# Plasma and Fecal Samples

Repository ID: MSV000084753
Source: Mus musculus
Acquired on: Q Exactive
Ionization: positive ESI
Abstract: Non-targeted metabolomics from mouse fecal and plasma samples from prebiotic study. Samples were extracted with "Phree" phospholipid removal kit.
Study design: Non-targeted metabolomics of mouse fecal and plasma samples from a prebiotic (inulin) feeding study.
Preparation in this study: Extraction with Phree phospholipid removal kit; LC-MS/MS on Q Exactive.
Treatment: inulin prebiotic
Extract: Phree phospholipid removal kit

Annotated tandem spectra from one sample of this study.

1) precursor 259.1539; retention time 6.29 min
79.0549 41 <C6H7+> / 81.0706 54 <C6H9+> / 83.0498 105 <C5H7O+> / 93.0704 72 <C7H9+> / 95.0860 38 /
97.0653 45 <C6H9O+> / 107.0860 55 <C8H11+> / 109.1016 140 <C8H13+> / 111.0445 490 <C6H7O2+> / 111.0808 124 <C7H11O+> /
119.0858 45 <C9H11+> / 121.1015 94 <C9H13+> / 131.0858 49 <C10H11+> / 135.1170 189 <C10H15+> / 145.1013 133 <C11H13+> /
147.1170 66 <C11H15+> / 149.0962 62 <C10H13O+> / 153.1275 401 <C10H17O+> / 163.1118 565 <C11H15O+> / 173.0962 133 <C12H13O+> /
181.1224 729 <C11H17O2+> / 191.1068 757 <C12H15O2+> / 209.1174 217 <C12H17O3+> / 227.1279 1000 <C12H19O4+> / 241.1434 92 <C13H21O4+>
Interpretation: Ion C13H23O5+, likely [M+H]+ of C13H22O5; structure open.

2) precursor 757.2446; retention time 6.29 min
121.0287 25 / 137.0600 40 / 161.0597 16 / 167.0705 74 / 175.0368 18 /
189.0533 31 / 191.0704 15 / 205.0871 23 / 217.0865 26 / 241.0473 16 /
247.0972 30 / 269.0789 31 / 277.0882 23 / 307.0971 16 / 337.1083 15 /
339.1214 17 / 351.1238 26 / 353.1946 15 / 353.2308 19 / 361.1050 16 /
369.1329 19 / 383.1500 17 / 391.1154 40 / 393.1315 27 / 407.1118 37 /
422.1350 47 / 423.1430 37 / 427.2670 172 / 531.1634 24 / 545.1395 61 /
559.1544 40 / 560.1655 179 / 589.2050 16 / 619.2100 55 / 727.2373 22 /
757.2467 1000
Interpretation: Not annotated.

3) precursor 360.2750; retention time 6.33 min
81.0706 26 / 83.0862 25 / 93.0704 27 / 95.0861 41 <C7H11+> / 97.1018 40 <C7H13+> /
99.0810 125 <C6H11O+> / 107.0861 32 <C8H11+> / 109.1017 205 <C8H13+> / 111.0809 26 / 119.0861 38 <C9H11+> /
125.0965 66 <C8H13O+> / 135.0807 27 / 137.0963 34 <C9H13O+> / 139.1119 45 <C9H15O+> / 140.1435 27 /
142.1229 237 <C8H16NO+> / 155.1068 403 <C9H15O2+> / 156.1384 39 <C9H18NO+> / 160.1335 572 <C8H18NO2+> / 173.1175 511 <C9H17O3+> /
179.1068 23 / 187.1331 712 <C10H19O3+> / 193.1225 104 <C12H17O2+> / 196.1334 117 <C11H18NO2+> / 203.1280 35 <C10H19O4+> /
211.1330 98 / 225.1487 176 / 226.1803 36 <C13H24NO2+> / 228.1597 154 <C12H22NO3+> / 242.1756 30 <C13H24NO3+> /
246.1702 202 <C12H24NO4+> / 293.2113 65 <C18H29O3+> / 307.2276 41 <C19H31O3+> / 324.2532 65 <C19H34NO3+> / 342.2645 103 <C19H36NO4+> /
360.2755 1000 <C19H38NO5+ (precursor)>
Interpretation: Ion C19H38NO5+, likely [M+H]+ of C19H37NO5; structure open. Class: Fatty Acyls.

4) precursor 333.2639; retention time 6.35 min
79.0549 89 <C6H7+> / 81.0705 567 <C6H9+> / 83.0862 102 <C6H11+> / 85.0654 49 <C5H9O+> / 91.0548 47 <C7H7+> /
93.0704 145 <C7H9+> / 95.0861 661 <C7H11+> / 97.0653 47 <C6H9O+> / 97.1017 93 <C7H13+> / 105.0703 64 <C8H9+> /
107.0860 145 <C8H11+> / 109.1016 435 <C8H13+> / 119.0858 86 <C9H11+> / 121.1015 209 <C9H13+> / 123.1171 236 <C9H15+> /
131.0857 69 <C10H11+> / 133.1013 115 <C10H13+> / 135.1170 184 <C10H15+> / 137.0598 138 <C8H9O2+> / 137.1326 119 <C10H17+> /
145.1013 65 <C11H13+> / 147.1169 126 <C11H15+> / 149.1326 86 <C11H17+> / 159.1169 57 <C12H15+> / 161.1326 130 <C12H17+> /
165.1275 55 <C11H17O+> / 167.0704 169 / 173.1328 77 <C13H17+> / 179.1430 49 <C12H19O+> / 187.1481 63 /
223.1695 45 / 243.2108 154 <C18H27+> / 261.2213 347 <C18H29O+> / 279.2319 1000 <C18H31O2+> / 288.0990 54 /
297.2426 114 <C18H33O3+>
Interpretation: Ion C18H37O5+, likely [M+H]+ of C18H36O5; structure open. Class: Fatty Acyls.

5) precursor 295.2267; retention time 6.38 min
79.0549 252 <C6H7+> / 81.0705 430 <C6H9+> / 83.0498 92 <C5H7O+> / 83.0862 289 <C6H11+> / 85.1018 133 <C6H13+> /
91.0548 196 <C7H7+> / 93.0704 356 <C7H9+> / 95.0497 96 <C6H7O+> / 95.0860 344 <C7H11+> / 97.0653 120 <C6H9O+> /
97.1017 382 <C7H13+> / 99.0809 449 <C6H11O+> / 105.0703 222 <C8H9+> / 107.0860 339 <C8H11+> / 109.1016 208 <C8H13+> /
111.0808 254 <C7H11O+> / 113.0964 178 <C7H13O+> / 119.0858 191 <C9H11+> / 121.1014 257 <C9H13+> / 125.0963 377 <C8H13O+> /
133.1013 239 <C10H13+> / 135.1169 228 <C10H15+> / 145.1012 112 <C11H13+> / 147.1169 301 <C11H15+> / 149.0961 99 <C10H13O+> /
149.1325 169 <C11H17+> / 151.1118 485 <C10H15O+> / 161.1325 250 <C12H17+> / 163.1118 220 <C11H15O+> / 165.1275 241 <C11H17O+> /
179.1431 176 <C12H19O+> / 189.1124 227 / 241.1951 112 <C18H25+> / 259.2056 184 <C18H27O+> / 277.2161 1000 <C18H29O2+> /
295.2307 396 <C18H31O3+ (precursor)>
Interpretation: Ion formula C18H31O3+; adduct and structure open.

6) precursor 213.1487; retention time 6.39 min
79.0549 299 <C6H7+> / 81.0706 1000 <C6H9+> / 83.0498 68 <C5H7O+> / 83.0862 251 <C6H11+> / 85.0654 59 <C5H9O+> /
91.0548 218 <C7H7+> / 93.0705 744 <C7H9+> / 95.0497 58 <C6H7O+> / 95.0861 302 <C7H11+> / 97.0653 190 <C6H9O+> /
97.1016 32 / 99.0809 117 <C6H11O+> / 105.0704 80 <C8H9+> / 107.0860 432 <C8H11+> / 109.0652 31 /
109.1016 52 <C8H13+> / 111.0809 121 <C7H11O+> / 117.0703 155 <C9H9+> / 119.0858 35 / 121.0652 35 /
121.1015 245 <C9H13+> / 123.1171 83 <C9H15+> / 131.0858 171 <C10H11+> / 133.1014 302 <C10H13+> / 135.0807 50 <C9H11O+> /
135.1170 355 <C10H15+> / 149.1327 684 <C11H17+> / 151.1119 44 <C10H15O+> / 159.1170 327 <C12H15+> / 167.1431 60 <C11H19O+> /
177.1276 145 <C12H17O+> / 195.1381 247 <C12H19O2+>
Interpretation: Ion formula C12H21O3+; adduct and structure open.

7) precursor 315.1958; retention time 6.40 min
81.0706 14 / 93.0704 32 <C7H9+> / 95.0861 27 <C7H11+> / 107.0860 15 / 119.0860 17 /
131.0858 25 <C10H11+> / 143.0857 14 / 145.1013 213 <C11H13+> / 155.0857 28 <C12H11+> / 157.1013 51 <C12H13+> /
169.1012 31 <C13H13+> / 171.1170 21 <C13H15+> / 175.1120 23 <C12H15O+> / 181.1010 21 <C14H13+> / 183.1170 28 <C14H15+> /
195.1170 117 <C15H15+> / 209.1327 49 <C16H17+> / 211.1483 79 <C16H19+> / 223.1481 16 / 236.1561 30 /
251.1795 236 <C19H23+> / 269.1901 248 <C19H25O+> / 282.1614 42 / 283.0964 15 / 297.1851 472 <C20H25O2+> /
315.1956 1000 <C20H27O3+ (precursor)>
Interpretation: Ion formula C20H27O3+; adduct and structure open. Class: Prenol lipids.
Ranked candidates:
- CC(C)(O)c1ccc2c(c1)C(O)CC1C(C)(C(=O)O)CCCC21C as [M+H-H2O]+ 27%
- 15-Hydroxy-6-en-dehydroabietic acid, CC(C)(O)c1ccc2c(c1)C=CC1C(C)(C(=O)O)CCCC21C as [M+H]+ 4%
- CC(C)(O)c1ccc2c(c1)CCC1C(C)(C(=O)O)CCC(O)C21C as [M+H-H2O]+ 3%
- other 66%

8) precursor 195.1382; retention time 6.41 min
79.0549 324 <C6H7+> / 81.0342 102 <C5H5O+> / 81.0705 1000 <C6H9+> / 83.0498 94 <C5H7O+> / 83.0862 155 <C6H11+> /
85.0654 52 <C5H9O+> / 91.0548 331 <C7H7+> / 93.0704 701 <C7H9+> / 95.0497 68 <C6H7O+> / 95.0861 339 <C7H11+> /
97.0653 141 <C6H9O+> / 99.0809 36 / 105.0704 98 <C8H9+> / 107.0495 35 / 107.0860 351 <C8H11+> /
109.0652 34 / 109.1016 49 <C8H13+> / 111.0808 89 <C7H11O+> / 117.0702 181 <C9H9+> / 119.0859 37 /
121.0652 80 <C8H9O+> / 121.1015 158 <C9H13+> / 123.1171 45 <C9H15+> / 131.0858 194 <C10H11+> / 133.1014 459 <C10H13+> /
135.0808 73 <C9H11O+> / 135.1170 485 <C10H15+> / 149.1326 412 <C11H17+> / 151.1119 67 <C10H15O+> / 159.1170 322 <C12H15+> /
177.0549 38 / 177.1275 202 <C12H17O+> / 195.1381 421 <C12H19O2+ (precursor)>
Interpretation: Ion formula C12H19O2+; adduct and structure open.

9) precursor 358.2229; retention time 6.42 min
79.0549 40 <C6H7+> / 81.0706 45 <C6H9+> / 83.0862 71 <C6H11+> / 93.0705 33 / 95.0861 32 /
97.0654 30 / 97.1017 202 <C7H13+> / 107.0860 94 <C8H11+> / 124.1125 33 / 125.0964 270 <C8H13O+> /
128.1073 744 <C7H14NO+> / 135.0807 59 <C9H11O+> / 142.1229 51 <C8H16NO+> / 152.1072 158 <C9H14NO+> / 153.0912 189 <C9H13O2+> /
170.1177 409 <C9H16NO2+> / 171.1018 37 / 180.1382 47 <C11H18NO+> / 188.1283 821 <C9H18NO3+> / 189.1123 108 <C9H17O4+> /
224.1283 70 <C12H18NO3+> / 238.1439 105 <C13H20NO3+> / 276.1961 237 <C17H26NO2+> / 280.1908 79 <C16H26NO3+> / 294.2066 822 <C17H28NO3+> /
304.1909 42 <C18H26NO3+> / 322.2015 576 <C18H28NO4+> / 340.2122 1000 <C18H30NO5+> / 358.2234 59 <C18H32NO6+ (precursor)>
Interpretation: Ion formula C18H32NO6+; adduct and structure open.

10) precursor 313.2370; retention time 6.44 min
79.0540 220 <C6H7+> / 81.0696 505 <C6H9+> / 83.0852 245 <C6H11+> / 91.0538 183 <C7H7+> / 93.0694 429 <C7H9+> /
95.0861 410 <C7H11+> / 97.0654 152 <C6H9O+> / 97.1017 221 <C7H13+> / 99.0810 165 <C6H11O+> / 105.0703 143 <C8H9+> /
107.0860 307 <C8H11+> / 109.1016 511 <C8H13+> / 111.0809 231 <C7H11O+> / 119.0859 222 <C9H11+> / 121.1015 325 <C9H13+> /
123.0808 159 <C8H11O+> / 123.1171 124 <C9H15+> / 125.0964 228 <C8H13O+> / 133.1015 260 <C10H13+> / 135.1170 276 <C10H15+> /
137.0963 185 <C9H13O+> / 139.1119 294 <C9H15O+> / 147.1170 270 <C11H15+> / 149.1327 283 <C11H17+> / 151.1119 227 <C10H15O+> /
155.1068 137 / 161.1327 182 <C12H17+> / 165.1276 206 <C11H17O+> / 173.1178 360 / 195.1382 155 <C12H19O2+> /
241.1953 121 <C18H25+> / 249.2213 150 / 259.2053 162 <C18H27O+> / 277.1808 130 / 277.2159 1000 <C18H29O2+> /
295.2248 502
Interpretation: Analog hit: FA 18:2;O3 | [M+H-H2O]+ | delta +2.0157 | +H2. That gives C18H33O4+. Suggests two more hydrogens (a reduced form). Treat the relationship as a lead only.

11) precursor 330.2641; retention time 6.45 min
79.0549 182 <C6H7+> / 81.0706 416 <C6H9+> / 83.0862 228 <C6H11+> / 91.0548 130 <C7H7+> / 93.0705 386 <C7H9+> /
95.0861 834 <C7H11+> / 97.1017 199 <C7H13+> / 99.0810 192 <C6H11O+> / 107.0860 282 <C8H11+> / 109.1017 604 <C8H13+> /
111.0809 180 <C7H11O+> / 119.0858 156 <C9H11+> / 121.0287 173 <C7H5O2+> / 121.1016 225 <C9H13+> / 125.0964 221 <C8H13O+> /
126.0222 167 / 130.0501 171 / 133.1015 197 <C10H13+> / 135.1171 194 <C10H15+> / 137.0964 150 <C9H13O+> /
138.0914 156 / 147.1172 148 <C11H15+> / 149.1327 287 <C11H17+> / 151.1119 149 <C10H15O+> / 155.1068 407 <C9H15O2+> /
159.1172 141 <C12H15+> / 161.1327 162 <C12H17+> / 163.1481 146 <C12H19+> / 173.1175 1000 <C9H17O3+> / 174.1128 379 <C8H16NO3+> /
189.1122 234 <C9H17O4+> / 195.1382 342 / 205.1590 276 / 277.2163 920 <C18H29O2+> / 295.2269 525 <C18H31O3+> /
312.2536 205 <C18H34NO3+>
Interpretation: Ion formula C18H36NO4+; adduct and structure open.

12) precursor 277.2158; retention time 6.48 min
79.0549 249 <C6H7+> / 81.0706 306 <C6H9+> / 83.0862 82 <C6H11+> / 91.0548 135 <C7H7+> / 93.0705 460 <C7H9+> /
95.0497 59 <C6H7O+> / 95.0861 252 <C7H11+> / 97.0653 55 <C6H9O+> / 99.0810 130 <C6H11O+> / 105.0704 131 <C8H9+> /
107.0860 322 <C8H11+> / 109.1016 166 <C8H13+> / 119.0859 157 <C9H11+> / 121.1015 250 <C9H13+> / 123.1172 57 <C9H15+> /
131.0858 75 <C10H11+> / 133.1014 160 <C10H13+> / 135.1171 310 <C10H15+> / 137.0963 57 <C9H13O+> / 145.1015 98 <C11H13+> /
147.1171 177 <C11H15+> / 149.1327 192 <C11H17+> / 151.1119 122 <C10H15O+> / 157.1014 58 / 159.1171 57 <C12H15+> /
161.1327 147 <C12H17+> / 163.1119 150 <C11H15O+> / 163.1481 70 <C12H19+> / 171.1170 78 / 175.1480 82 <C13H19+> /
179.1432 59 <C12H19O+> / 185.1329 64 / 221.1538 59 <C14H21O2+> / 241.1950 99 <C18H25+> / 259.2057 165 <C18H27O+> /
277.2162 1000 <C18H29O2+ (precursor)>
Interpretation: Ion formula C18H29O2+; adduct and structure open.

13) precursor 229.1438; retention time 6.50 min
81.0705 57 <C6H9+> / 91.0548 167 <C7H7+> / 93.0704 43 <C7H9+> / 105.0703 87 <C8H9+> / 107.0859 90 <C8H11+> /
109.1016 191 <C8H13+> / 119.0858 60 <C9H11+> / 123.1171 53 <C9H15+> / 133.1013 938 <C10H13+> / 143.0856 58 <C11H11+> /
147.1169 65 <C11H15+> / 151.1118 474 <C10H15O+> / 161.0961 231 <C11H13O+> / 165.1274 31 / 179.1067 254 <C11H15O2+> /
197.1172 96 <C11H17O3+> / 211.1329 33 / 215.1279 1000 <C11H19O4+> / 229.1432 90 <C12H21O4+ (precursor)>
Interpretation: Ion C12H21O4+, likely [M+H]+ of C12H20O4; structure open.

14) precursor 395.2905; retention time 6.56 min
81.0706 107 <C6H9+> / 87.0923 557 <C4H11N2+> / 88.0763 177 <C4H10NO+> / 95.0861 40 <C7H11+> / 105.1026 31 /
109.1016 60 <C8H13+> / 123.1171 46 <C9H15+> / 129.0699 32 / 135.0806 37 / 147.0806 106 <C10H11O+> /
151.0756 68 <C9H11O2+> / 157.1013 33 / 161.0963 44 <C11H13O+> / 163.0755 87 <C10H11O2+> / 171.1170 45 <C13H15+> /
175.0755 89 <C11H11O2+> / 175.1118 59 <C12H15O+> / 180.1021 49 <C10H14NO2+> / 185.0964 36 / 189.1275 33 /
199.1118 30 / 203.1069 45 <C13H15O2+> / 227.1794 79 / 229.1952 31 / 245.1901 175 <C17H25O+> /
247.2057 48 <C17H27O+> / 255.1744 67 / 273.1850 113 / 330.2429 412 <C21H32NO2+> / 359.2694 726 <C22H35N2O2+> /
360.2532 146 <C22H34NO3+> / 363.1978 41 / 377.2353 48 / 377.2798 1000 <C22H37N2O3+> / 395.2907 384 <C22H39N2O4+ (precursor)>
Interpretation: Ion C22H39N2O4+, likely [M+H]+ of C22H38N2O4; structure open.

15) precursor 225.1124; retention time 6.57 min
81.0342 159 <C5H5O+> / 109.0289 36 / 123.0444 529 <C7H7O2+> / 179.1068 1000 <C11H15O2+> / 225.1122 392 <C12H17O4+ (precursor)>
Interpretation: Ion C12H17O4+, likely [M+H]+ of C12H16O4; structure open.

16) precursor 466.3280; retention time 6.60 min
81.0706 24 <C6H9+> / 83.0610 35 <C4H7N2+> / 93.0453 17 / 95.0609 63 <C5H7N2+> / 95.0862 26 <C7H11+> /
110.0717 450 <C5H8N3+> / 112.0873 40 <C5H10N3+> / 118.0866 14 / 140.0707 57 <C7H10NO2+> / 156.0769 199 <C6H10N3O2+> /
250.1416 14 / 412.2844 19 / 413.3055 24 / 420.3224 182 <C24H42N3O3+> / 422.3382 25 <C24H44N3O3+> /
448.3242 32 / 466.3286 1000 <C25H44N3O5+ (precursor)>
Interpretation: Ion formula probably C25H44N3O5+.
Ranked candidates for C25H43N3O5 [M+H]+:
- O=C(O)CCCCCCCCCCCCCCCCCC(=O)NC(Cc1cnc[nH]1)C(=O)O (in silico) 10%
- other 90%

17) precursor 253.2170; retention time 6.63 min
79.0549 254 <C6H7+> / 81.0706 893 <C6H9+> / 83.0862 850 <C6H11+> / 91.0548 223 <C7H7+> / 93.0705 434 <C7H9+> /
95.0861 1000 <C7H11+> / 97.0654 223 <C6H9O+> / 97.1017 909 <C7H13+> / 99.0810 208 <C6H11O+> / 105.0704 252 <C8H9+> /
107.0860 371 <C8H11+> / 109.1016 559 <C8H13+> / 111.0808 170 <C7H11O+> / 111.1172 365 <C8H15+> / 119.0859 418 <C9H11+> /
121.1015 751 <C9H13+> / 123.0808 144 <C8H11O+> / 123.1171 325 <C9H15+> / 133.1014 528 <C10H13+> / 135.1170 728 <C10H15+> /
137.0963 197 <C9H13O+> / 137.1326 200 <C10H17+> / 139.1119 201 <C9H15O+> / 147.1170 443 / 149.1326 167 <C11H17+> /
151.1120 208 <C10H15O+> / 153.1276 148 <C10H17O+> / 161.1327 461 / 165.1275 188 <C11H17O+> / 175.1482 207 <C13H19+> /
179.1432 163 <C12H19O+> / 193.1953 151 <C14H25+> / 217.1953 942 <C16H25+> / 235.1329 145 / 235.2057 563 <C16H27O+> /
253.2162 648 <C16H29O2+ (precursor)>
Interpretation: Ion formula C16H29O2+; adduct and structure open. Class: Fatty Acyls.

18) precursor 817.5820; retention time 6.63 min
81.0706 46 <C6H9+> / 121.1015 36 / 133.1013 35 / 135.1169 32 / 145.1011 44 <C11H13+> /
147.1168 53 <C11H15+> / 159.1171 133 <C12H15+> / 161.1327 74 <C12H17+> / 173.1328 59 <C13H17+> / 175.1485 35 /
199.1485 36 / 213.1642 45 <C16H21+> / 319.2425 59 <C24H31+> / 337.2530 137 <C24H33O+> / 343.2636 33 /
355.2635 1000 <C24H35O2+> / 373.2740 488 <C24H37O3+>
Interpretation: Ion formula C48H81O10+; adduct and structure open. Class: Steroids and steroid derivatives.
Ranked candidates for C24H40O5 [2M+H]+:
- Muricholic acid, CC(CCC(=O)O)C1CCC2C3C(O)C(O)C4CC(O)CCC4(C)C3CCC12C 30%
- other 70%
